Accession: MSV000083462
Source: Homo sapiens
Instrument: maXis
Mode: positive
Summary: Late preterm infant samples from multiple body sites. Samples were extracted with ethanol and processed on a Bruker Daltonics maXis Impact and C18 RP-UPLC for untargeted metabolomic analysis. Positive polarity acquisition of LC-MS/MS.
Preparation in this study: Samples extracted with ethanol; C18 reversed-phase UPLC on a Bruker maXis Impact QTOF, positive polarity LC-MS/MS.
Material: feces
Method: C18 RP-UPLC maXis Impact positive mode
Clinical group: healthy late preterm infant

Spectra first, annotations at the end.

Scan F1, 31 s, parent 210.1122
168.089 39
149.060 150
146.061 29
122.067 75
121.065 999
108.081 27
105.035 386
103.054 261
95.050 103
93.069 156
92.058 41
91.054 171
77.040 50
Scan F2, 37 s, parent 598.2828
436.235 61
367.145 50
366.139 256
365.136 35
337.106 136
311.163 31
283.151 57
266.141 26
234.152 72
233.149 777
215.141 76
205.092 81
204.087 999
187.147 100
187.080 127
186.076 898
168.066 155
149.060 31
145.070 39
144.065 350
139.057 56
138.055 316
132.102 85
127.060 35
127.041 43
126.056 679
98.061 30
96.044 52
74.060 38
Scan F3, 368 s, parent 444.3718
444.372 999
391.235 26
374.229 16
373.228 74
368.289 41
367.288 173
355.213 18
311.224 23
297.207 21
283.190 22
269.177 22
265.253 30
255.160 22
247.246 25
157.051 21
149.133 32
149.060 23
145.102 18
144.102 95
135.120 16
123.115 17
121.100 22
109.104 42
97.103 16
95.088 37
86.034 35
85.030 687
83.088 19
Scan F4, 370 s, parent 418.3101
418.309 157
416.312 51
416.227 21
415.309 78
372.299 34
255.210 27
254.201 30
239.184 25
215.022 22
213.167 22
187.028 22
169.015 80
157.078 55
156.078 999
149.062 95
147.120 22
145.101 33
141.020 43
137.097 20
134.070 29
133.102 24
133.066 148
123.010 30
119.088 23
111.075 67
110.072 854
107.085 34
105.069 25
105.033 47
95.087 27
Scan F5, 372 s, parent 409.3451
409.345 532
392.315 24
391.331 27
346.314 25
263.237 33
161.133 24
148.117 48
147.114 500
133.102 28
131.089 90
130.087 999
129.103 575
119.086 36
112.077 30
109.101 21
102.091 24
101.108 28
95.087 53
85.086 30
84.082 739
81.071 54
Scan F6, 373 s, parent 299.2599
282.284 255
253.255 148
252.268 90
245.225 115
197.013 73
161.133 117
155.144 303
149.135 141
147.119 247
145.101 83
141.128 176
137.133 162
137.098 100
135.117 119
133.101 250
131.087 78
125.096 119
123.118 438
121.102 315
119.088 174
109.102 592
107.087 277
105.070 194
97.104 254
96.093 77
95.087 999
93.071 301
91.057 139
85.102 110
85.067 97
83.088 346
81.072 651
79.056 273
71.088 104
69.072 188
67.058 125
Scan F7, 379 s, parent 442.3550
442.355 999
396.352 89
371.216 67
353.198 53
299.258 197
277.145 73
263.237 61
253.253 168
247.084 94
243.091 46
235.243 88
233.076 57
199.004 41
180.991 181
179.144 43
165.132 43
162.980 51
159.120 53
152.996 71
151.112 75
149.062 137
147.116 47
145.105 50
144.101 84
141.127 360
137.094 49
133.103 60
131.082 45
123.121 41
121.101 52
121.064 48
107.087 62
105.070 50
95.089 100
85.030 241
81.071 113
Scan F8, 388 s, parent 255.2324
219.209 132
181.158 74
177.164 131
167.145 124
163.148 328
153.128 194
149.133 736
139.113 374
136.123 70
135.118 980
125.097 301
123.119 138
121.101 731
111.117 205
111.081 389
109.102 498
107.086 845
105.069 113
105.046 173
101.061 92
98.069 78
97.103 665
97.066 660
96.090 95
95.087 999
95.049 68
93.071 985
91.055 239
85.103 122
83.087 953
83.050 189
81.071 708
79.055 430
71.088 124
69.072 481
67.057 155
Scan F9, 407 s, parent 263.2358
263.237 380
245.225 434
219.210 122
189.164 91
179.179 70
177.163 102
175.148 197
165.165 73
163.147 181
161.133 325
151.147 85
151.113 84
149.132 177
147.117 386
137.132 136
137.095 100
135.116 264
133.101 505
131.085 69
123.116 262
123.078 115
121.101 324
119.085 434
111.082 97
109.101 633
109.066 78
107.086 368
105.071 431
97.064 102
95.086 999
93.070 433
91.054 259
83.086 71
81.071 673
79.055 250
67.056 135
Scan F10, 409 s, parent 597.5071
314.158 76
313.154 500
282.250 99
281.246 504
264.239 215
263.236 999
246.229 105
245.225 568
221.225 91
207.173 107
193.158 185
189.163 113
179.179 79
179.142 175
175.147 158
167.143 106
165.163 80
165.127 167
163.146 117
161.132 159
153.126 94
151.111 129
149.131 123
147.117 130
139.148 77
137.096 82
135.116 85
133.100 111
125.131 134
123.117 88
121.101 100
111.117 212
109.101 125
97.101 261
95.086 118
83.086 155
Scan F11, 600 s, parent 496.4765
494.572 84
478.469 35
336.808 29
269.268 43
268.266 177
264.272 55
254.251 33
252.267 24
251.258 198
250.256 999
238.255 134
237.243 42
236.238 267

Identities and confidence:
F1 (210.1122): Composition C11H16NO3+; not identified further.
Fragment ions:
77.040 C6H5+
91.054 C7H7+
93.069 C7H9+
95.050 C6H7O+
103.054 C8H7+
105.035 C7H5O+
121.065 C8H9O+ (C3H7NO2 lost)
149.060 C9H9O2+ (C2H7NO lost)
F2 (598.2828): C24H44N3O14+; most likely C24H43N3O14 as [M+H]+. No structure assigned. Class: Organooxygen compounds.
Possible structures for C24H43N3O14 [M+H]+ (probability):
CCC(C)C(NC(=O)C(N)C(C)OC1OC(CO)C(O)C(OC2OC(CO)C(O)C(O)C2O)C1NC(C)=O)C(=O)O (in silico) 0.08
CC(=O)NC1C(OC(C)C(N)C(=O)NC(CC(C)C)C(=O)O)OC(CO)C(O)C1OC1OC(CO)C(O)C(O)C1O (in silico) 0.04
something else 0.88
Fragment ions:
96.044 C5H6NO+
126.056 C6H8NO2+
127.041 C6H7O3+
132.102 C6H14NO2+
138.055 C7H8NO2+
144.065 C6H10NO3+
168.066 C8H10NO3+
186.076 C8H12NO4+
187.147 C9H19N2O2+
204.087 C8H14NO5+
215.141 C10H19N2O3+
233.149 C10H21N2O4+
F3 (444.3718): Fragments are those of a acylcarnitine. Mass fits CAR 18:0;O, C25H49NO5, as [M+H]+.
Fragment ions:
85.030 C4H5O2+
144.102 C7H14NO2+
149.133 C11H17+
265.253 C18H33O+
367.288 C22H39O4+ (C3H11NO lost)
444.372 precursor
F4 (418.3101): C24H40N3O3+; most likely C24H39N3O3 as [M+H]+. No structure assigned.
Fragment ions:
105.033 C7H5O+
110.072 C5H8N3+
133.066 C9H9O+
149.062 C9H9O2+
156.078 C6H10N3O2+
157.078 C10H9N2+
418.309 precursor
F5 (409.3451): C24H44N2O3, seen as [M+H]+: FA 18:2 amide of lysine. Double-bond position and branching are not determined.
Fragment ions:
81.071 C6H9+
84.082 C5H10N+
95.087 C7H11+
101.108 C5H13N2+
102.091 C5H12NO+
109.101 C8H13+
112.077 C6H10NO+
119.086 C9H11+
129.103 C6H13N2O+
130.087 C6H12NO2+
133.102 C10H13+
147.114 C6H15N2O2+
346.314 C23H40NO+ (CH5NO2 lost)
409.345 precursor
F6 (299.2599): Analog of FA 18:2;O; mass difference +2.0157, +H2. (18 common, 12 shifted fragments) So [M+H]+ of C18H34O3. The formula is firmer than the structure.
Fragment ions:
79.056 C6H7+
81.072 C6H9+
83.088 C6H11+
85.067 C5H9O+
85.102 C6H13+
93.071 C7H9+
95.087 C7H11+
97.104 C7H13+
105.070 C8H9+
107.087 C8H11+
109.102 C8H13+
119.088 C9H11+
121.102 C9H13+
123.118 C9H15+
125.096 C8H13O+
131.087 C10H11+
133.101 C10H13+
135.117 C10H15+
137.098 C9H13O+
137.133 C10H17+
141.128 C9H17O+
145.101 C11H13+
147.119 C11H15+
149.135 C11H17+
155.144 C10H19O+
161.133 C12H17+
245.225 C18H29+ (3 H2O lost)
F7 (442.3550): Lipid: CAR 18:1;O (C25H47NO5, [M+H]+).
Fragment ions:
81.071 C6H9+
85.030 C4H5O2+
105.070 C8H9+
107.087 C8H11+
121.064 C8H9O+
121.101 C9H13+
133.103 C10H13+
141.127 C9H17O+
149.062 C9H9O2+
151.112 C10H15O+
179.144 C12H19O+
235.243 C17H31+
253.253 C17H33O+
263.237 C18H31O+
299.258 C18H35O3+
396.352 C24H46NO3+ (CH2O2 lost)
442.355 precursor
F8 (255.2324): Composition C16H31O2+; not identified further.
Fragment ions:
69.072 C5H9+
71.088 C5H11+
79.055 C6H7+
81.071 C6H9+
83.050 C5H7O+
83.087 C6H11+
85.103 C6H13+
91.055 C7H7+
93.071 C7H9+
95.049 C6H7O+
95.087 C7H11+
97.066 C6H9O+
97.103 C7H13+
101.061 C5H9O2+
105.069 C8H9+
107.086 C8H11+
109.102 C8H13+
111.081 C7H11O+
111.117 C8H15+
121.101 C9H13+
123.119 C9H15+
125.097 C8H13O+
135.118 C10H15+
139.113 C9H15O+
153.128 C10H17O+
167.145 C11H19O+ (C5H12O lost)
177.164 C13H21+ (C3H10O2 lost)
181.158 C12H21O+ (C4H10O lost)
F9 (263.2358): Composition C18H31O+; not identified further. May be an in-source fragment of F10.
Fragment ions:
67.056 C5H7+
79.055 C6H7+
81.071 C6H9+
83.086 C6H11+
91.054 C7H7+
93.070 C7H9+
95.086 C7H11+
97.064 C6H9O+
105.071 C8H9+
107.086 C8H11+
109.066 C7H9O+
109.101 C8H13+
111.082 C7H11O+
119.085 C9H11+
121.101 C9H13+
123.116 C9H15+
131.085 C10H11+
133.101 C10H13+
135.116 C10H15+
137.132 C10H17+
147.117 C11H15+
149.132 C11H17+
151.113 C10H15O+
151.147 C11H19+
161.133 C12H17+
163.147 C12H19+
165.165 C12H21+ (C6H10O lost)
175.148 C13H19+ (C5H12O lost)
177.163 C13H21+ (C5H10O lost)
179.179 C13H23+ (C5H8O lost)
189.164 C14H21+ (C4H10O lost)
219.210 C16H27+ (C2H4O lost)
245.225 C18H29+ (H2O lost)
263.237 precursor
F10 (597.5071): Composition C36H69O6+; not identified further.
Fragment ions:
83.086 C6H11+
95.086 C7H11+
97.101 C7H13+
109.101 C8H13+
111.117 C8H15+
121.101 C9H13+
123.117 C9H15+
125.131 C9H17+
133.100 C10H13+
135.116 C10H15+
137.096 C9H13O+
139.148 C10H19+
147.117 C11H15+
151.111 C10H15O+
161.132 C12H17+
165.127 C11H17O+
165.163 C12H21+
167.143 C11H19O+
175.147 C13H19+
179.142 C12H19O+
179.179 C13H23+
189.163 C14H21+
193.158 C13H21O+
207.173 C14H23O+
245.225 C18H29+
263.236 C18H31O+
281.246 C18H33O2+
F11 (496.4765): C31H62NO3+; most likely C31H61NO3 as [M+H]+. No structure assigned.
Fragment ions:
236.238 C16H30N+
238.255 C16H32N+
250.256 C17H32N+
264.272 C18H34N+
268.266 C17H34NO+
